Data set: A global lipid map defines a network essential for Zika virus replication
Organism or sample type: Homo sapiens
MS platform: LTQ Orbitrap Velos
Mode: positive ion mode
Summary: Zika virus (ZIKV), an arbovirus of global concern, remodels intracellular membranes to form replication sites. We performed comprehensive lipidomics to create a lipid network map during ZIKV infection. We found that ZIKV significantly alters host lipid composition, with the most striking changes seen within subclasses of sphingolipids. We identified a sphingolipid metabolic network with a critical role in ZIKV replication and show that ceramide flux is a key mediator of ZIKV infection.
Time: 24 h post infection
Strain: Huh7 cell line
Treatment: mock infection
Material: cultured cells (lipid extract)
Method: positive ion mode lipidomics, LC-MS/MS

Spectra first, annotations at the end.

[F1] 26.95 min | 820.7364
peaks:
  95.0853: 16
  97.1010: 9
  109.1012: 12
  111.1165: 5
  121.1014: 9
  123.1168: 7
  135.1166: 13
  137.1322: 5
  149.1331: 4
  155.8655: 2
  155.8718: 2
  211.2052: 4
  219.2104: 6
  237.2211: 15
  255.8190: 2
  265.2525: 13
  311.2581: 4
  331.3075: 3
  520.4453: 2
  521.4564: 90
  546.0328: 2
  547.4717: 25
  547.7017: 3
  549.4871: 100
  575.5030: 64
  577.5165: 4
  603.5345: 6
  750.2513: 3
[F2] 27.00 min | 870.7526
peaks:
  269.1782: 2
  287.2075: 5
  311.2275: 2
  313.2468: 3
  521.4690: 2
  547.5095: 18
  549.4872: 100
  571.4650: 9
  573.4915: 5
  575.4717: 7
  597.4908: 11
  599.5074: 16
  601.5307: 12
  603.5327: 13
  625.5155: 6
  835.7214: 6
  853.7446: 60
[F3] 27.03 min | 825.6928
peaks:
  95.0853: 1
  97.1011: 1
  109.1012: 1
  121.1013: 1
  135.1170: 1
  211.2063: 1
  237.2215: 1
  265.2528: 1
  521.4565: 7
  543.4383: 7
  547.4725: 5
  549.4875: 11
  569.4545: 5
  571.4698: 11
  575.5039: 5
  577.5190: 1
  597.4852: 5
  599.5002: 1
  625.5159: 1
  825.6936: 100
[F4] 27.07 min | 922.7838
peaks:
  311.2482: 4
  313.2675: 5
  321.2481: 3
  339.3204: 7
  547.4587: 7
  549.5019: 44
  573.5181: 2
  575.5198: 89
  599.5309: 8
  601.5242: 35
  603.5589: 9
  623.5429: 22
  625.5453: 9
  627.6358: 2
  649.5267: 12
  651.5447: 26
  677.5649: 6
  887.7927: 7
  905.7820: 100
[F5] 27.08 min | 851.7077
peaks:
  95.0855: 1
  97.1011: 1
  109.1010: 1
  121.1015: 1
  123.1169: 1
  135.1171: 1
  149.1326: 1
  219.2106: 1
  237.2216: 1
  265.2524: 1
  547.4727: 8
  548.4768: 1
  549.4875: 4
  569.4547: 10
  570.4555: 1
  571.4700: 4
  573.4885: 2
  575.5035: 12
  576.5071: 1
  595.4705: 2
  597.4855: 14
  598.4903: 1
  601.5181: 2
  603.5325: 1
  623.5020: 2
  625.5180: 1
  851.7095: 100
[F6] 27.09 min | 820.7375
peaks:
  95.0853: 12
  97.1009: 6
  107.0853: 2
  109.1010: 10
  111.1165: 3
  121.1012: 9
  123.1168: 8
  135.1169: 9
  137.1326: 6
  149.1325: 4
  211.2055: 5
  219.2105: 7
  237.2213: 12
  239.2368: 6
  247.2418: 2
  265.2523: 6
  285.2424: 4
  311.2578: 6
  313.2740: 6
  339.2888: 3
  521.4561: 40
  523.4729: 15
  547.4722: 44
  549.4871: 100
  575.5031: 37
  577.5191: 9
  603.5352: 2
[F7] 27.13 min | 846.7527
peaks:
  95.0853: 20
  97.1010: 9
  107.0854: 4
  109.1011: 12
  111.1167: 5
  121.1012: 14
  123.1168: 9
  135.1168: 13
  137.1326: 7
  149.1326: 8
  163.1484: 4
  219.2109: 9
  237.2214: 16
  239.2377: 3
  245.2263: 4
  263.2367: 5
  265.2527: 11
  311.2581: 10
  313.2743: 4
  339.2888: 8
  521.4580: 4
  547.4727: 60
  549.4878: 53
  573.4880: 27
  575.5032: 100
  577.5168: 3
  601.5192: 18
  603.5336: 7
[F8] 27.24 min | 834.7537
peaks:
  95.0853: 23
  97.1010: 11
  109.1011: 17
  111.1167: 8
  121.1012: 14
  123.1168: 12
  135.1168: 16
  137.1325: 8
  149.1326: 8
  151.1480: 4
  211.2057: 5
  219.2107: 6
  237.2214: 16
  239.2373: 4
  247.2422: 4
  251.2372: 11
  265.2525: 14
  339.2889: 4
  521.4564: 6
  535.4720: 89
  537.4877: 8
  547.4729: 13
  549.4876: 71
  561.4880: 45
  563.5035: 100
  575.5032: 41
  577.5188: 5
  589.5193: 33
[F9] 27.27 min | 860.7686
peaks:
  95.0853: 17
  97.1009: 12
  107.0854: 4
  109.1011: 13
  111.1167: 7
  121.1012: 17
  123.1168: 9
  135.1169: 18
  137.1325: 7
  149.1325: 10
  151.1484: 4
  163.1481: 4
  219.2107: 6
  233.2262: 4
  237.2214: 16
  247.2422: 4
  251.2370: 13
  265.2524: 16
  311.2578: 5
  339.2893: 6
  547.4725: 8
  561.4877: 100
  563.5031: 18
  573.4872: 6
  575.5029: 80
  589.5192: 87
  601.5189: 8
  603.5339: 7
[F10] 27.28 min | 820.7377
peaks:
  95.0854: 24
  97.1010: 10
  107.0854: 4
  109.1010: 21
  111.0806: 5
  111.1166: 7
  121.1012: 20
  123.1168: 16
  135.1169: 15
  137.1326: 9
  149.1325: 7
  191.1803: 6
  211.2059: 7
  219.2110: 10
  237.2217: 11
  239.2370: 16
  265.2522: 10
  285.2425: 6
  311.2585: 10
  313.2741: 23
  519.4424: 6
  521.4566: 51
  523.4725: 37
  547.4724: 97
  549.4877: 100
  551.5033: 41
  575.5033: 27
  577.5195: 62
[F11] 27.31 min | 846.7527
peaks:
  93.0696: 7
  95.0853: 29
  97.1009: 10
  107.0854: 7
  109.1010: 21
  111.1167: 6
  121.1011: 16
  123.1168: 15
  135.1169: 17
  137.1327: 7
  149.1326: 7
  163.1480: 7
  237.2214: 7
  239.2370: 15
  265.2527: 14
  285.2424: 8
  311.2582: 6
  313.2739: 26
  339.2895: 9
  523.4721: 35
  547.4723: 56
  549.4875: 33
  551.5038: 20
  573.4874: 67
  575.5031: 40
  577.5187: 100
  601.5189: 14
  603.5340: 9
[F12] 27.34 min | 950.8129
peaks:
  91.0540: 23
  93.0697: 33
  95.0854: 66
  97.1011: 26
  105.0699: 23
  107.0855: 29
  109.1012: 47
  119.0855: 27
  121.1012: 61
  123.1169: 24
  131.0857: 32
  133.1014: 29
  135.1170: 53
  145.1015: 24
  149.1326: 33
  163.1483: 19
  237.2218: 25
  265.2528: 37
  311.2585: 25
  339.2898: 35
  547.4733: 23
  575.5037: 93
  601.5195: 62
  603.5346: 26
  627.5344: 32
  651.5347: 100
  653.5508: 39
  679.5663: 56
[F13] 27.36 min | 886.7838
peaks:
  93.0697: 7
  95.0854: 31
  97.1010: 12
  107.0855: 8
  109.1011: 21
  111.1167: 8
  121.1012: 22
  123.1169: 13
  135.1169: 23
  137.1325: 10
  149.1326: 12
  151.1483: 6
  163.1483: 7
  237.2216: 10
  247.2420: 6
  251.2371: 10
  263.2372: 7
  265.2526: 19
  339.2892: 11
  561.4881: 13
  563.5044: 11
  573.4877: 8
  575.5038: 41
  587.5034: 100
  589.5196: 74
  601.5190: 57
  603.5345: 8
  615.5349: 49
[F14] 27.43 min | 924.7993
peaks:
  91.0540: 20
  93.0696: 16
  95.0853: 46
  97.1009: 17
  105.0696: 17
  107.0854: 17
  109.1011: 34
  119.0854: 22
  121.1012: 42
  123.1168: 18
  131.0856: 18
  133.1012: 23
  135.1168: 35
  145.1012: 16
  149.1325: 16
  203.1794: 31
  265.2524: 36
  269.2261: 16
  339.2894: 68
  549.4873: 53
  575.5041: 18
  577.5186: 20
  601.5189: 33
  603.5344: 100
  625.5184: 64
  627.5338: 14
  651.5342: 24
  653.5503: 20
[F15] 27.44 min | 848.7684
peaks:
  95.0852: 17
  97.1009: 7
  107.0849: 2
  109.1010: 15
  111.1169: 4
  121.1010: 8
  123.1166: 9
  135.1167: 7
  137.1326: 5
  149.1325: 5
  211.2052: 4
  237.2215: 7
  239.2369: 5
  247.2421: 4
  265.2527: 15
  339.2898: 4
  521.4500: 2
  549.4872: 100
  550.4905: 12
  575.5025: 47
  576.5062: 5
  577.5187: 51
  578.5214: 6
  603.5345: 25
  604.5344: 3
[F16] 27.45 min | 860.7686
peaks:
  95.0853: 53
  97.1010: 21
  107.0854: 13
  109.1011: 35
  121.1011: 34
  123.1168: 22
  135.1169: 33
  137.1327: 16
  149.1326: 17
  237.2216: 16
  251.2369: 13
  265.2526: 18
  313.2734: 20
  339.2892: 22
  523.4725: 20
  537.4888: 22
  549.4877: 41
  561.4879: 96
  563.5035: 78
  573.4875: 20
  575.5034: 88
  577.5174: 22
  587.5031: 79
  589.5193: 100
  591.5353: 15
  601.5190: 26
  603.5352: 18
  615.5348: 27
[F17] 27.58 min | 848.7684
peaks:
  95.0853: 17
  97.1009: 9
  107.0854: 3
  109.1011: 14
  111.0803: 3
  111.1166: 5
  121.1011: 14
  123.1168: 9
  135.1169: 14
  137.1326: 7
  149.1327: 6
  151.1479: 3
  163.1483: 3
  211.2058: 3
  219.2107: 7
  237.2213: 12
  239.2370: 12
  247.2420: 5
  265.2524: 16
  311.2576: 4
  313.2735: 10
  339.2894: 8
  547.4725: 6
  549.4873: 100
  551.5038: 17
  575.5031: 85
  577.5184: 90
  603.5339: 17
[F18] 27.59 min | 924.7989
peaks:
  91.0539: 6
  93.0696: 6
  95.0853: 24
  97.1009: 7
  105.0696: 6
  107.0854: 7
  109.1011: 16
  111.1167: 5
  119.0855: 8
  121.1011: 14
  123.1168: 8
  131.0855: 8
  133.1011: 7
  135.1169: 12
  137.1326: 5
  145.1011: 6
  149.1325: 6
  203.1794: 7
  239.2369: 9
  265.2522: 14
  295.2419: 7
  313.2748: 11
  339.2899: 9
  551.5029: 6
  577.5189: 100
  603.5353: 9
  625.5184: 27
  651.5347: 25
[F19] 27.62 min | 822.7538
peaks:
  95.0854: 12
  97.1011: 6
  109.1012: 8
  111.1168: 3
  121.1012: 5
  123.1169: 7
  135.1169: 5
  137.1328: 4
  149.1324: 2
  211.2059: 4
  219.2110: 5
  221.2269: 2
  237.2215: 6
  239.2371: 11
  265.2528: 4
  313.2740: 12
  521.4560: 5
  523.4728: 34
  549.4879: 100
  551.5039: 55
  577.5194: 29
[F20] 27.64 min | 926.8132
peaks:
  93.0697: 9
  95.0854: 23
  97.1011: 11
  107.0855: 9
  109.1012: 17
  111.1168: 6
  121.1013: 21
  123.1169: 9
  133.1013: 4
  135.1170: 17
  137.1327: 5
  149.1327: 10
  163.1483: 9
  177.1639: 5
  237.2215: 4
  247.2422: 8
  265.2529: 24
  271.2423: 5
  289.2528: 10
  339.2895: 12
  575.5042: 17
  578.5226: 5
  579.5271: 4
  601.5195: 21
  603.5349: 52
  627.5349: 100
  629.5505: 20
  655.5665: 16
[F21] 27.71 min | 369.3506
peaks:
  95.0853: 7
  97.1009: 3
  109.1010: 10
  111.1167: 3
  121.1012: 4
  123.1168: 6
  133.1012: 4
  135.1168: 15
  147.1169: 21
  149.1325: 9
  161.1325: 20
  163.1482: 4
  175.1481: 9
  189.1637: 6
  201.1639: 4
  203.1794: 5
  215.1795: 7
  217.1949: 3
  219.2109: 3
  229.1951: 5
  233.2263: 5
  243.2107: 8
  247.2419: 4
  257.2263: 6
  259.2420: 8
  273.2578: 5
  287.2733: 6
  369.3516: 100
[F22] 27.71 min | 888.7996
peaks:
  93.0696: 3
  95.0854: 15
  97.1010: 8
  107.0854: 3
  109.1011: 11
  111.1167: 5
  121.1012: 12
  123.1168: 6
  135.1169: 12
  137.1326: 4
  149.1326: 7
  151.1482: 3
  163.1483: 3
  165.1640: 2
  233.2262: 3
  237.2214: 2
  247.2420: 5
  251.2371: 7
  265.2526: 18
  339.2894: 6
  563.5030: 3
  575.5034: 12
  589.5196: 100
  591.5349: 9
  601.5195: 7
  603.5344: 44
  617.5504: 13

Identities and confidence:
F1 (820.7364): triacylglycerol; TG 48:2; C51H94O6; [M+NH4]+. Only the total of carbons and double bonds is known.
Peak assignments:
  95.0853: C7H11+
  97.1010: C7H13+
  109.1012: C8H13+
  111.1165: C8H15+
  121.1014: C9H13+
  123.1168: C9H15+
  135.1166: C10H15+
  137.1322: C10H17+
  211.2052: C14H27O+
  219.2104: C16H27+
  237.2211: C16H29O+
  265.2525: C18H33O+
  521.4564: C33H61O4+
  547.4717: C35H63O4+
  549.4871: C35H65O4+
  575.5030: C37H67O4+
  603.5345: C39H71O4+
F2 (870.7526): [M+NH4]+ of TG 52:5, C55H96O6 (rule-based lipid annotation).
Peak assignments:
  547.5095: C36H67O3+
  549.4872: C35H65O4+
  603.5327: C39H71O4+
F3 (825.6928): C51H94NaO6+; most likely C51H94O6 as [M+Na]+. No structure assigned. Likely class: Glycerolipids.
Peak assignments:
  95.0853: C7H11+
  97.1011: C7H13+
  109.1012: C8H13+
  121.1013: C9H13+
  135.1170: C10H15+
  211.2063: C14H27O+
  237.2215: C16H29O+
  265.2528: C18H33O+
  521.4565: C33H61O4+
  547.4725: C35H63O4+
  569.4545: C35H62NaO4+
  575.5039: C37H67O4+
  597.4852: C37H66NaO4+
  599.5002: C37H68NaO4+
  625.5159: C39H70NaO4+
  825.6936: precursor
F4 (922.7838): The ion is C59H104NO6+. Likely class: Glycerolipids.
Peak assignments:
  549.5019: C39H65O+
  575.5198: C41H67O+
  601.5242: C42H67NO+•
  649.5267: C39H71NO6+•
  651.5447: C39H73NO6+•
  905.7820: C59H103NO5+•
F5 (851.7077): C53H96NaO6+; most likely C53H96O6 as [M+Na]+. No structure assigned. Likely class: Glycerolipids.
Peak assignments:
  95.0855: C7H11+
  97.1011: C7H13+
  109.1010: C8H13+
  121.1015: C9H13+
  123.1169: C9H15+
  135.1171: C10H15+
  149.1326: C11H17+
  237.2216: C16H29O+
  265.2524: C18H33O+
  547.4727: C35H63O4+
  573.4885: C37H65O4+
  575.5035: C37H67O4+
  595.4705: C37H64NaO4+
  623.5020: C39H68NaO4+
  851.7095: precursor
F6 (820.7375): triacylglycerol; TG 48:2; C51H94O6; [M+NH4]+.
Peak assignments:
  95.0853: C7H11+
  97.1009: C7H13+
  109.1010: C8H13+
  121.1012: C9H13+
  123.1168: C9H15+
  135.1169: C10H15+
  137.1326: C10H17+
  149.1325: C11H17+
  211.2055: C14H27O+
  219.2105: C16H27+
  237.2213: C16H29O+
  239.2368: C16H31O+
  265.2523: C18H33O+
  285.2424: C17H33O3+
  311.2578: C19H35O3+
  313.2740: C19H37O3+
  521.4561: C33H61O4+
  523.4729: C33H63O4+
  547.4722: C35H63O4+
  549.4871: C35H65O4+
  575.5031: C37H67O4+
  577.5191: C37H69O4+
F7 (846.7527): Lipid: TG 50:3 (C53H96O6, [M+NH4]+). Only the total of carbons and double bonds is known.
Peak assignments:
  95.0853: C7H11+
  97.1010: C7H13+
  109.1011: C8H13+
  111.1167: C8H15+
  121.1012: C9H13+
  123.1168: C9H15+
  135.1168: C10H15+
  137.1326: C10H17+
  149.1326: C11H17+
  219.2109: C16H27+
  237.2214: C16H29O+
  263.2367: C18H31O+
  265.2527: C18H33O+
  311.2581: C19H35O3+
  339.2888: C21H39O3+
  521.4580: C33H61O4+
  547.4727: C35H63O4+
  549.4878: C35H65O4+
  573.4880: C37H65O4+
  575.5032: C37H67O4+
  601.5192: C39H69O4+
  603.5336: C39H71O4+
F8 (834.7537): [M+NH4]+ of TG 49:2, C52H96O6 (rule-based lipid annotation). Sum composition; the individual chains are not resolved.
Peak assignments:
  95.0853: C7H11+
  97.1010: C7H13+
  109.1011: C8H13+
  111.1167: C8H15+
  121.1012: C9H13+
  123.1168: C9H15+
  135.1168: C10H15+
  137.1325: C10H17+
  149.1326: C11H17+
  151.1480: C11H19+
  211.2057: C14H27O+
  219.2107: C16H27+
  237.2214: C16H29O+
  239.2373: C16H31O+
  247.2422: C18H31+
  251.2372: C17H31O+
  265.2525: C18H33O+
  339.2889: C21H39O3+
  521.4564: C33H61O4+
  535.4720: C34H63O4+
  537.4877: C34H65O4+
  547.4729: C35H63O4+
  549.4876: C35H65O4+
  561.4880: C36H65O4+
  563.5035: C36H67O4+
  575.5032: C37H67O4+
  577.5188: C37H69O4+
  589.5193: C38H69O4+
F9 (860.7686): Level 3: TG 51:3 | C54H98O6 | [M+NH4]+.
Peak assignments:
  95.0853: C7H11+
  97.1009: C7H13+
  109.1011: C8H13+
  111.1167: C8H15+
  121.1012: C9H13+
  123.1168: C9H15+
  135.1169: C10H15+
  137.1325: C10H17+
  149.1325: C11H17+
  219.2107: C16H27+
  237.2214: C16H29O+
  247.2422: C18H31+
  251.2370: C17H31O+
  265.2524: C18H33O+
  311.2578: C19H35O3+
  339.2893: C21H39O3+
  547.4725: C35H63O4+
  561.4877: C36H65O4+
  563.5031: C36H67O4+
  573.4872: C37H65O4+
  575.5029: C37H67O4+
  589.5192: C38H69O4+
  601.5189: C39H69O4+
  603.5339: C39H71O4+
F10 (820.7377): Level 3: TG 48:2 | C51H94O6 | [M+NH4]+. Sum composition; the individual chains are not resolved.
Peak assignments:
  95.0854: C7H11+
  97.1010: C7H13+
  109.1010: C8H13+
  111.0806: C7H11O+
  111.1166: C8H15+
  121.1012: C9H13+
  123.1168: C9H15+
  135.1169: C10H15+
  137.1326: C10H17+
  149.1325: C11H17+
  191.1803: C14H23+
  211.2059: C14H27O+
  219.2110: C16H27+
  237.2217: C16H29O+
  239.2370: C16H31O+
  265.2522: C18H33O+
  285.2425: C17H33O3+
  311.2585: C19H35O3+
  313.2741: C19H37O3+
  519.4424: C33H59O4+
  521.4566: C33H61O4+
  523.4725: C33H63O4+
  547.4724: C35H63O4+
  549.4877: C35H65O4+
  551.5033: C35H67O4+
  575.5033: C37H67O4+
  577.5195: C37H69O4+
F11 (846.7527): [M+NH4]+ of TG 50:3, C53H96O6 (rule-based lipid annotation).
Peak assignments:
  93.0696: C7H9+
  95.0853: C7H11+
  97.1009: C7H13+
  107.0854: C8H11+
  109.1010: C8H13+
  111.1167: C8H15+
  121.1011: C9H13+
  123.1168: C9H15+
  135.1169: C10H15+
  137.1327: C10H17+
  149.1326: C11H17+
  163.1480: C12H19+
  237.2214: C16H29O+
  239.2370: C16H31O+
  265.2527: C18H33O+
  285.2424: C17H33O3+
  311.2582: C19H35O3+
  313.2739: C19H37O3+
  339.2895: C21H39O3+
  523.4721: C33H63O4+
  547.4723: C35H63O4+
  549.4875: C35H65O4+
  551.5038: C35H67O4+
  573.4874: C37H65O4+
  575.5031: C37H67O4+
  577.5187: C37H69O4+
  601.5189: C39H69O4+
  603.5340: C39H71O4+
F12 (950.8129): Lipid: TG 58:7 (C61H104O6, [M+NH4]+). Only the total of carbons and double bonds is known.
Peak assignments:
  91.0540: C7H7+
  93.0697: C7H9+
  95.0854: C7H11+
  97.1011: C7H13+
  105.0699: C8H9+
  107.0855: C8H11+
  109.1012: C8H13+
  119.0855: C9H11+
  121.1012: C9H13+
  123.1169: C9H15+
  131.0857: C10H11+
  133.1014: C10H13+
  135.1170: C10H15+
  145.1015: C11H13+
  149.1326: C11H17+
  163.1483: C12H19+
  237.2218: C16H29O+
  265.2528: C18H33O+
  311.2585: C19H35O3+
  339.2898: C21H39O3+
  547.4733: C35H63O4+
  575.5037: C37H67O4+
  601.5195: C39H69O4+
  603.5346: C39H71O4+
  627.5344: C41H71O4+
  651.5347: C43H71O4+
  653.5508: C43H73O4+
  679.5663: C45H75O4+
F13 (886.7838): Lipid: TG 53:4 (C56H100O6, [M+NH4]+).
Peak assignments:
  93.0697: C7H9+
  95.0854: C7H11+
  97.1010: C7H13+
  107.0855: C8H11+
  109.1011: C8H13+
  111.1167: C8H15+
  121.1012: C9H13+
  123.1169: C9H15+
  135.1169: C10H15+
  137.1325: C10H17+
  149.1326: C11H17+
  151.1483: C11H19+
  163.1483: C12H19+
  237.2216: C16H29O+
  247.2420: C18H31+
  251.2371: C17H31O+
  263.2372: C18H31O+
  265.2526: C18H33O+
  339.2892: C21H39O3+
  561.4881: C36H65O4+
  563.5044: C36H67O4+
  573.4877: C37H65O4+
  575.5038: C37H67O4+
  587.5034: C38H67O4+
  589.5196: C38H69O4+
  601.5190: C39H69O4+
  603.5345: C39H71O4+
  615.5349: C40H71O4+
F14 (924.7993): [M+NH4]+ of TG 56:6, C59H102O6 (rule-based lipid annotation). Sum composition; the individual chains are not resolved.
Peak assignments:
  91.0540: C7H7+
  93.0696: C7H9+
  95.0853: C7H11+
  97.1009: C7H13+
  105.0696: C8H9+
  107.0854: C8H11+
  109.1011: C8H13+
  119.0854: C9H11+
  121.1012: C9H13+
  123.1168: C9H15+
  131.0856: C10H11+
  133.1012: C10H13+
  135.1168: C10H15+
  145.1012: C11H13+
  149.1325: C11H17+
  203.1794: C15H23+
  265.2524: C18H33O+
  269.2261: C20H29+
  339.2894: C21H39O3+
  549.4873: C35H65O4+
  575.5041: C37H67O4+
  577.5186: C37H69O4+
  601.5189: C39H69O4+
  603.5344: C39H71O4+
  625.5184: C41H69O4+
  627.5338: C41H71O4+
  651.5342: C43H71O4+
  653.5503: C43H73O4+
F15 (848.7684): [M+NH4]+ of TG 50:2, C53H98O6 (rule-based lipid annotation).
Peak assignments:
  95.0852: C7H11+
  97.1009: C7H13+
  109.1010: C8H13+
  111.1169: C8H15+
  121.1010: C9H13+
  123.1166: C9H15+
  135.1167: C10H15+
  137.1326: C10H17+
  149.1325: C11H17+
  211.2052: C14H27O+
  237.2215: C16H29O+
  239.2369: C16H31O+
  265.2527: C18H33O+
  549.4872: C35H65O4+
  575.5025: C37H67O4+
  577.5187: C37H69O4+
  603.5345: C39H71O4+
F16 (860.7686): [M+NH4]+ of TG 51:3, C54H98O6 (rule-based lipid annotation). Only the total of carbons and double bonds is known.
Peak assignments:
  95.0853: C7H11+
  97.1010: C7H13+
  107.0854: C8H11+
  109.1011: C8H13+
  121.1011: C9H13+
  123.1168: C9H15+
  135.1169: C10H15+
  137.1327: C10H17+
  149.1326: C11H17+
  237.2216: C16H29O+
  251.2369: C17H31O+
  265.2526: C18H33O+
  313.2734: C19H37O3+
  339.2892: C21H39O3+
  523.4725: C33H63O4+
  537.4888: C34H65O4+
  549.4877: C35H65O4+
  561.4879: C36H65O4+
  563.5035: C36H67O4+
  573.4875: C37H65O4+
  575.5034: C37H67O4+
  577.5174: C37H69O4+
  587.5031: C38H67O4+
  589.5193: C38H69O4+
  591.5353: C38H71O4+
  601.5190: C39H69O4+
  603.5352: C39H71O4+
  615.5348: C40H71O4+
F17 (848.7684): [M+NH4]+ of TG 50:2, C53H98O6 (rule-based lipid annotation).
Peak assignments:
  95.0853: C7H11+
  97.1009: C7H13+
  109.1011: C8H13+
  111.1166: C8H15+
  121.1011: C9H13+
  123.1168: C9H15+
  135.1169: C10H15+
  137.1326: C10H17+
  149.1327: C11H17+
  219.2107: C16H27+
  237.2213: C16H29O+
  239.2370: C16H31O+
  247.2420: C18H31+
  265.2524: C18H33O+
  313.2735: C19H37O3+
  339.2894: C21H39O3+
  547.4725: C35H63O4+
  549.4873: C35H65O4+
  551.5038: C35H67O4+
  575.5031: C37H67O4+
  577.5184: C37H69O4+
  603.5339: C39H71O4+
F18 (924.7989): Lipid: TG 56:6 (C59H102O6, [M+NH4]+). Sum composition; the individual chains are not resolved.
Peak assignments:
  91.0539: C7H7+
  93.0696: C7H9+
  95.0853: C7H11+
  97.1009: C7H13+
  105.0696: C8H9+
  107.0854: C8H11+
  109.1011: C8H13+
  111.1167: C8H15+
  119.0855: C9H11+
  121.1011: C9H13+
  123.1168: C9H15+
  131.0855: C10H11+
  133.1011: C10H13+
  135.1169: C10H15+
  137.1326: C10H17+
  145.1011: C11H13+
  149.1325: C11H17+
  203.1794: C15H23+
  239.2369: C16H31O+
  265.2522: C18H33O+
  295.2419: C22H31+
  313.2748: C19H37O3+
  339.2899: C21H39O3+
  551.5029: C35H67O4+
  577.5189: C37H69O4+
  603.5353: C39H71O4+
  625.5184: C41H69O4+
  651.5347: C43H71O4+
F19 (822.7538): Lipid: TG 48:1 (C51H96O6, [M+NH4]+). Sum composition; the individual chains are not resolved.
Peak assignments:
  95.0854: C7H11+
  97.1011: C7H13+
  109.1012: C8H13+
  121.1012: C9H13+
  123.1169: C9H15+
  135.1169: C10H15+
  211.2059: C14H27O+
  219.2110: C16H27+
  237.2215: C16H29O+
  239.2371: C16H31O+
  265.2528: C18H33O+
  313.2740: C19H37O3+
  521.4560: C33H61O4+
  523.4728: C33H63O4+
  549.4879: C35H65O4+
  551.5039: C35H67O4+
  577.5194: C37H69O4+
F20 (926.8132): [M+NH4]+ of TG 56:5, C59H104O6 (rule-based lipid annotation).
Peak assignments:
  93.0697: C7H9+
  95.0854: C7H11+
  97.1011: C7H13+
  107.0855: C8H11+
  109.1012: C8H13+
  111.1168: C8H15+
  121.1013: C9H13+
  123.1169: C9H15+
  133.1013: C10H13+
  135.1170: C10H15+
  137.1327: C10H17+
  149.1327: C11H17+
  163.1483: C12H19+
  177.1639: C13H21+
  247.2422: C18H31+
  265.2529: C18H33O+
  271.2423: C20H31+
  289.2528: C20H33O+
  339.2895: C21H39O3+
  575.5042: C37H67O4+
  601.5195: C39H69O4+
  603.5349: C39H71O4+
  627.5349: C41H71O4+
  629.5505: C41H73O4+
  655.5665: C43H75O4+
F21 (369.3506): The ion is C27H45+. Likely class: Steroids and steroid derivatives.
Peak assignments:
  95.0853: C7H11+
  97.1009: C7H13+
  109.1010: C8H13+
  111.1167: C8H15+
  121.1012: C9H13+
  123.1168: C9H15+
  133.1012: C10H13+
  135.1168: C10H15+
  147.1169: C11H15+
  149.1325: C11H17+
  161.1325: C12H17+
  163.1482: C12H19+
  175.1481: C13H19+
  189.1637: C14H21+
  201.1639: C15H21+
  203.1794: C15H23+
  215.1795: C16H23+
  217.1949: C16H25+
  219.2109: C16H27+
  229.1951: C17H25+
  233.2263: C17H29+
  243.2107: C18H27+
  247.2419: C18H31+
  257.2263: C19H29+
  259.2420: C19H31+
  273.2578: C20H33+ loss of C7H12
  287.2733: C21H35+ loss of C6H10
  369.3516: precursor
F22 (888.7996): triacylglycerol; TG 53:3; C56H102O6; [M+NH4]+. Sum composition; the individual chains are not resolved.
Peak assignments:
  95.0854: C7H11+
  97.1010: C7H13+
  109.1011: C8H13+
  111.1167: C8H15+
  121.1012: C9H13+
  123.1168: C9H15+
  135.1169: C10H15+
  149.1326: C11H17+
  247.2420: C18H31+
  251.2371: C17H31O+
  265.2526: C18H33O+
  339.2894: C21H39O3+
  575.5034: C37H67O4+
  589.5196: C38H69O4+
  591.5349: C38H71O4+
  601.5195: C39H69O4+
  603.5344: C39H71O4+
  617.5504: C40H73O4+
